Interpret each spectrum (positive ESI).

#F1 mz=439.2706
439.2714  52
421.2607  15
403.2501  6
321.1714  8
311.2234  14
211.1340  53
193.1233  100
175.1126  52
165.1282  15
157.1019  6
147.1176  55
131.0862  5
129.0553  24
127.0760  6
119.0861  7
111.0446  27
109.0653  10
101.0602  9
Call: Composition C24H39O7+; not identified further. Estimated probability 0.96. Eluted at 293 s.
Fragment ions: 101.0602: C5H9O2+ | 109.0653: C7H9O+ | 111.0446: C6H7O2+ | 119.0861: C9H11+ | 127.0760: C7H11O2+ | 129.0553: C6H9O3+ | 131.0862: C10H11+ | 147.1176: C11H15+ | 157.1019: C12H13+ | 165.1282: C11H17O+ | 175.1126: C12H15O+ | 193.1233: C12H17O2+ | 211.1340: C12H19O3+ | 311.2234: C18H31O4+ (C6H8O3 lost) | 321.1714: C18H25O5+ (C6H14O2 lost) | 403.2501: C24H35O5+ (2 H2O lost) | 421.2607: C24H37O6+ (H2O lost) | 439.2714: C24H39O7+ precursor

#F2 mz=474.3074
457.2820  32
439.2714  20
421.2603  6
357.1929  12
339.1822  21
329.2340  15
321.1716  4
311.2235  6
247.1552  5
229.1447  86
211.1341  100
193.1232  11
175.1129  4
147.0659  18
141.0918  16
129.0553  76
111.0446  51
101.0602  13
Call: Composition C24H44NO8+; not identified further. Estimated probability 0.97. Eluted at 298 s.
Fragment ions: 101.0602: C5H9O2+ | 111.0446: C6H7O2+ | 129.0553: C6H9O3+ | 141.0918: C8H13O2+ | 147.0659: C6H11O4+ | 175.1129: C12H15O+ | 193.1232: C12H17O2+ | 211.1341: C12H19O3+ | 229.1447: C12H21O4+ | 247.1552: C12H23O5+ | 311.2235: C18H31O4+ (C6H13NO4 lost) | 329.2340: C18H33O5+ (C6H11NO3 lost) | 357.1929: C18H29O7+ (C6H15NO lost) | 421.2603: C24H37O6+ (2 H2O + NH3 lost) | 439.2714: C24H39O7+ (H2O + NH3 lost) | 457.2820: C24H41O8+ (NH3 lost)

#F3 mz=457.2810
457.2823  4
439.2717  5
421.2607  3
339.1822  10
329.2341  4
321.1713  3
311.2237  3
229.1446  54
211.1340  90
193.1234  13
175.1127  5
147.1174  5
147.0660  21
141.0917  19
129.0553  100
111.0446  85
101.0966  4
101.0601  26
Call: Best ion formula, uncertain: C24H41O8+. Estimated probability 0.82. Eluted at 300 s.
Fragment ions: 101.0601: C5H9O2+ | 111.0446: C6H7O2+ | 129.0553: C6H9O3+ | 141.0917: C8H13O2+ | 147.0660: C6H11O4+ | 147.1174: C11H15+ | 175.1127: C12H15O+ | 193.1234: C12H17O2+ | 211.1340: C12H19O3+ | 229.1446: C12H21O4+ | 329.2341: C18H33O5+ (C6H8O3 lost) | 339.1822: C18H27O6+ (C6H14O2 lost) | 439.2717: C24H39O7+ (H2O lost) | 457.2823: C24H41O8+ precursor

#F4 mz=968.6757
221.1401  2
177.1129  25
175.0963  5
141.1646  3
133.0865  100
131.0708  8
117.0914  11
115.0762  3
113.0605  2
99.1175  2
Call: C46H98NO19+; most likely C46H94O19 as [M+NH4]+. No structure assigned. Likely class: Organooxygen compounds. Estimated probability 0.95. Eluted at 314 s.
Fragment ions: 117.0914: C6H13O2+ | 131.0708: C6H11O3+ | 133.0865: C6H13O3+ | 175.0963: C8H15O4+ | 177.1129: C8H17O4+
Possible structures for C46H94O19 [M+NH4]+ (probability): CCCCCCCCCCOCCOCCOCCOCCOCCOCCOCCOCCOCCOCCOCCOCCOCCOCCOCCOCCOCCOCCO: 0.45 | none of these: 0.55

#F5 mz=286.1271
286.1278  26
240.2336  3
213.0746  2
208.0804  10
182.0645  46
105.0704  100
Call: C17H20NOS+; most likely C17H19NOS as [M+H]+. No structure assigned. Likely class: Benzene and substituted derivatives. Estimated probability 0.94. Eluted at 323 s.
Fragment ions: 105.0704: C8H9+ (C9H11NOS lost) | 182.0645: C9H12NOS+ (C8H8 lost) | 208.0804: C11H14NOS+ (C6H6 lost) | 286.1278: C17H20NOS+ precursor

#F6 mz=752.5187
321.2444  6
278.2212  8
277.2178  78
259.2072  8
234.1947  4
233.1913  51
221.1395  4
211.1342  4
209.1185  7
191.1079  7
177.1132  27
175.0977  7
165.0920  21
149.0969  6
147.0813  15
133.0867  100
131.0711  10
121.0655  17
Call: C38H74NO13+; most likely C38H70O13 as [M+NH4]+. No structure assigned. Estimated probability 0.98. Eluted at 335 s.
Fragment ions: 121.0655: C8H9O+ | 131.0711: C6H11O3+ | 133.0867: C6H13O3+ | 147.0813: C10H11O+ | 149.0969: C10H13O+ | 165.0920: C10H13O2+ | 175.0977: C8H15O4+ | 177.1132: C8H17O4+ | 191.1079: C12H15O2+ | 209.1185: C12H17O3+ | 233.1913: C16H25O+ | 259.2072: C18H27O+ | 277.2178: C18H29O2+ | 321.2444: C20H33O3+
Possible structures for C38H70O13 [M+NH4]+ (probability): CC(C)(C)CC(C)(C)c1ccc(OCCOCCOCCOCCOCCOCCOCCOCCOCCOCCOCCOCCO)cc1: 0.48 | CCCCCCCCc1ccc(OCCOCCOCCOCCOCCOCCOCCOCCOCCOCCOCCOCCO)cc1: 0.12 | none of these: 0.40

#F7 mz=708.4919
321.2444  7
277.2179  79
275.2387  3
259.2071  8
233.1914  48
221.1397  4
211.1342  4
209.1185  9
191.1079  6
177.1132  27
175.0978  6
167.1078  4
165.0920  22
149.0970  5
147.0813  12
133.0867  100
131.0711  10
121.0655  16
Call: C36H70NO12+; most likely C36H66O12 as [M+NH4]+. No structure assigned. Estimated probability 0.90. Eluted at 338 s.
Fragment ions: 121.0655: C8H9O+ | 131.0711: C6H11O3+ | 133.0867: C6H13O3+ | 147.0813: C10H11O+ | 149.0970: C10H13O+ | 165.0920: C10H13O2+ | 175.0978: C8H15O4+ | 177.1132: C8H17O4+ | 191.1079: C12H15O2+ | 209.1185: C12H17O3+ | 221.1397: C10H21O5+ | 233.1914: C16H25O+ | 259.2071: C18H27O+ | 277.2179: C18H29O2+ | 321.2444: C20H33O3+
Possible structures for C36H66O12 [M+NH4]+ (probability): Octoxynol-11, CC(C)(C)CC(C)(C)c1ccc(OCCOCCOCCOCCOCCOCCOCCOCCOCCOCCOCCO)cc1: 0.44 | CCCCCCCCc1ccc(OCCOCCOCCOCCOCCOCCOCCOCCOCCOCCOCCO)cc1: 0.20 | none of these: 0.36

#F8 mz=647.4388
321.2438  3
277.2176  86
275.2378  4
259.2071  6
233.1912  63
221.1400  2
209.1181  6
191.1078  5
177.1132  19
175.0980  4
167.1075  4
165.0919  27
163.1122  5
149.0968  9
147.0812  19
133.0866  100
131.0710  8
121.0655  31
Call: Composition C34H63O11+; not identified further. Estimated probability 0.96. Eluted at 348 s.
Fragment ions: 121.0655: C8H9O+ | 131.0710: C6H11O3+ | 133.0866: C6H13O3+ | 147.0812: C10H11O+ | 149.0968: C10H13O+ | 163.1122: C11H15O+ | 165.0919: C10H13O2+ | 167.1075: C10H15O2+ | 177.1132: C8H17O4+ | 191.1078: C12H15O2+ | 209.1181: C12H17O3+ | 233.1912: C16H25O+ | 259.2071: C18H27O+ | 277.2176: C18H29O2+

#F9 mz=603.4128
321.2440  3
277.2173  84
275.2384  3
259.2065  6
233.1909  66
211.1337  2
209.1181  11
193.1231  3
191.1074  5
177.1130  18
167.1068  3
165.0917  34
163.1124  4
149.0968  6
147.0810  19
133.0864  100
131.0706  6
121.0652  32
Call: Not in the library, but it fragments like Nonoxynol-9 (CCCCCCCCCc1ccc(OCCOCCOCCOCCOCCOCCOCCOCCOCCO)cc1) offset by -14.0157 = -CH2. (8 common, 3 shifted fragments) That gives C32H58O10 ([M+H]+). Probably one CH2 fewer (demethylated form or lower homolog); the site is not known. The formula is firmer than the structure. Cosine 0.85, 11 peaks. Eluted at 352 s.
Fragment ions: 121.0652: C8H9O+ | 133.0864: C6H13O3+ | 147.0810: C10H11O+ | 165.0917: C10H13O2+ | 177.1130: C8H17O4+ | 209.1181: C12H17O3+ | 211.1337: C12H19O3+ | 233.1909: C16H25O+ | 277.2173: C18H29O2+ | 321.2440: C20H33O3+

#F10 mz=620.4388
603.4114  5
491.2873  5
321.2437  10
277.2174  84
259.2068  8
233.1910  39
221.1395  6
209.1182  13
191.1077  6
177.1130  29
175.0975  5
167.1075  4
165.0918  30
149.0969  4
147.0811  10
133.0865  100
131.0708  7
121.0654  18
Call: C32H62NO10+; most likely C32H58O10 as [M+NH4]+. No structure assigned. Estimated probability 1.00. Eluted at 357 s.
Fragment ions: 121.0654: C8H9O+ | 131.0708: C6H11O3+ | 133.0865: C6H13O3+ | 147.0811: C10H11O+ | 165.0918: C10H13O2+ | 175.0975: C8H15O4+ | 177.1130: C8H17O4+ | 191.1077: C12H15O2+ | 209.1182: C12H17O3+ | 221.1395: C10H21O5+ | 233.1910: C16H25O+ | 259.2068: C18H27O+ | 277.2174: C18H29O2+ | 321.2437: C20H33O3+ | 491.2873: C24H43O10+ (C8H19N lost) | 603.4114: C32H59O10+ (NH3 lost)
Possible structures for C32H58O10 [M+NH4]+ (probability): Igepal CA, CC(C)(C)CC(C)(C)c1ccc(OCCOCCOCCOCCOCCOCCOCCOCCOCCO)cc1: 0.44 | CCCCCCCCc1ccc(OCCOCCOCCOCCOCCOCCOCCOCCOCCO)cc1: 0.14 | none of these: 0.42

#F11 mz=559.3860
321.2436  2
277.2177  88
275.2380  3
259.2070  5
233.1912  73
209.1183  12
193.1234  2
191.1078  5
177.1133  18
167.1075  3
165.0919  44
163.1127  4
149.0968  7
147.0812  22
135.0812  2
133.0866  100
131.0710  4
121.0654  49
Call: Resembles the [M+H]+ spectrum of Nonoxynol-9 (CCCCCCCCCc1ccc(OCCOCCOCCOCCOCCOCCOCCOCCOCCO)cc1, m/z 617.4259); the precursor differs by -C3H6O. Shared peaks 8, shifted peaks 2. Ion C30H55O9+, neutral C30H54O9. The scaffold is a hypothesis. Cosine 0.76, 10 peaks. Eluted at 357 s.
Fragment ions: 121.0654: C8H9O+ | 133.0866: C6H13O3+ | 147.0812: C10H11O+ | 165.0919: C10H13O2+ | 177.1133: C8H17O4+ | 209.1183: C12H17O3+ | 233.1912: C16H25O+ | 277.2177: C18H29O2+

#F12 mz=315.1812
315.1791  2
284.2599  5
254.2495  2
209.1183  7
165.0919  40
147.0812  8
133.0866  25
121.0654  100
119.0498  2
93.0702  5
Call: Composition C16H27O6+; not identified further. Estimated probability 0.99. Eluted at 377 s.
Fragment ions: 93.0702: C7H9+ | 121.0654: C8H9O+ (C8H18O5 lost) | 133.0866: C6H13O3+ (C10H14O3 lost) | 147.0812: C10H11O+ (C6H16O5 lost) | 165.0919: C10H13O2+ (C6H14O4 lost) | 209.1183: C12H17O3+ (C4H10O3 lost) | 315.1791: C16H27O6+ precursor

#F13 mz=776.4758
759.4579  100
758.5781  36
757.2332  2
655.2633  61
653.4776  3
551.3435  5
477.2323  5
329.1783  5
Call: No confident match or formula. Eluted at 410 s.

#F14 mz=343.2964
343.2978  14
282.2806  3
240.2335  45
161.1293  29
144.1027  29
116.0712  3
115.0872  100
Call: Composition C19H39N2O3+; not identified further. Estimated probability 1.00. Eluted at 424 s.
Fragment ions: 115.0872: C5H11N2O+ | 144.1027: C7H14NO2+ (C12H25NO lost) | 161.1293: C7H17N2O2+ (C12H22O lost) | 240.2335: C15H30NO+ (C4H9NO2 lost) | 343.2978: C19H39N2O3+ precursor

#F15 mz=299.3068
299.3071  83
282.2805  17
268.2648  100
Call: C18H39N2O+; most likely C18H38N2O as [M+H]+. No structure assigned. Estimated probability 1.00. Eluted at 445 s.
Fragment ions: 268.2648: C17H34NO+ (CH5N lost) | 282.2805: C18H36NO+ (NH3 lost) | 299.3071: C18H39N2O+ precursor
Possible structures for C18H38N2O [M+H]+ (probability): N-[3-(methylamino)propyl]tetradecanamide, CCCCCCCCCCCCCC(=O)NCCCNC: 0.39 | none of these: 0.61

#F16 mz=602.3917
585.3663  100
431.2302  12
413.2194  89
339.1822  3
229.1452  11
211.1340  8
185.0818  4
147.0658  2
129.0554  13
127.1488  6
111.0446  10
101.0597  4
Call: Ion C31H56NO10+; neutral C31H52O10, RDBE 6; structure open. Eluted at 448 s.
Fragment ions: 111.0446: C6H7O2+ | 127.1488: C9H19+ | 129.0554: C6H9O3+ | 185.0818: C9H13O4+ | 211.1340: C12H19O3+ | 229.1452: C12H21O4+ | 413.2194: C21H33O8+ (C10H23NO2 lost) | 431.2302: C21H35O9+ (C10H21NO lost) | 585.3663: C31H53O10+ (NH3 lost)

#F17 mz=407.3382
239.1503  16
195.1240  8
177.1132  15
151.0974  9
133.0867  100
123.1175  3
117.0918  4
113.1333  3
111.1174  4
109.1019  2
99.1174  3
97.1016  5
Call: Formula C22H46O6, ion [M+H]+. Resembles Laureth-5 (CCCCCCCCCCCCOCCOCCOCCOCCOCCO) but not peak for peak; possibly an isomer. Chain, branch and double-bond positions are not determined. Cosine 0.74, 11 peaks. Eluted at 462 s.
Fragment ions: 97.1016: C7H13+ | 99.1174: C7H15+ | 111.1174: C8H15+ | 113.1333: C8H17+ | 117.0918: C6H13O2+ | 151.0974: C6H15O4+ | 195.1240: C8H19O5+ | 239.1503: C10H23O6+ (C12H24 lost)

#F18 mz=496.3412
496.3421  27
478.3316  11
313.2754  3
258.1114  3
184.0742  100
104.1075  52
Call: Fragments are those of a lysophosphatidylcholine. Mass fits LPC 16:0, C24H50NO7P, as [M+H]+. The spectrum gives chain length, not branching or attachment site. Eluted at 467 s.
Fragment ions: 104.1075: C5H14NO+ | 184.0742: C5H15NO4P+ | 478.3316: C24H49NO6P+ (H2O lost) | 496.3421: C24H51NO7P+ precursor

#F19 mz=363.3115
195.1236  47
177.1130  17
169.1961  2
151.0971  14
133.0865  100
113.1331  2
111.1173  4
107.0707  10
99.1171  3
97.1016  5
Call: [M+H]+, C20H42O5, CCCCCCCCCCCCOCCOCCOCCOCCO, 3,6,9,12-Tetraoxatetracosan-1-ol [level 2] Branching and double-bond position are not determined by this spectrum. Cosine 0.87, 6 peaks. Eluted at 470 s.
Fragment ions: 151.0971: C6H15O4+ | 169.1961: C12H25+ (C8H18O5 lost) | 195.1236: C8H19O5+ (C12H24 lost)

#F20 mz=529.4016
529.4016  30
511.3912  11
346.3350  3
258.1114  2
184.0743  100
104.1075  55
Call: The ion is best explained as C32H53N2O4+. Eluted at 480 s.
Fragment ions: 104.1075: C5H14NO+ | 184.0743: C9H12O4+• | 511.3912: C32H51N2O3+ (H2O lost) | 529.4016: C32H53N2O4+ precursor

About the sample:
Organism or sample type: Homo sapiens
Acquired on: LTQ Orbitrap Velos
Treatment: SARS-CoV-2 infection (USA-WA1/2020)
Material: cells
Time: 24 h
Strain: HEK293T-ACE2
Title: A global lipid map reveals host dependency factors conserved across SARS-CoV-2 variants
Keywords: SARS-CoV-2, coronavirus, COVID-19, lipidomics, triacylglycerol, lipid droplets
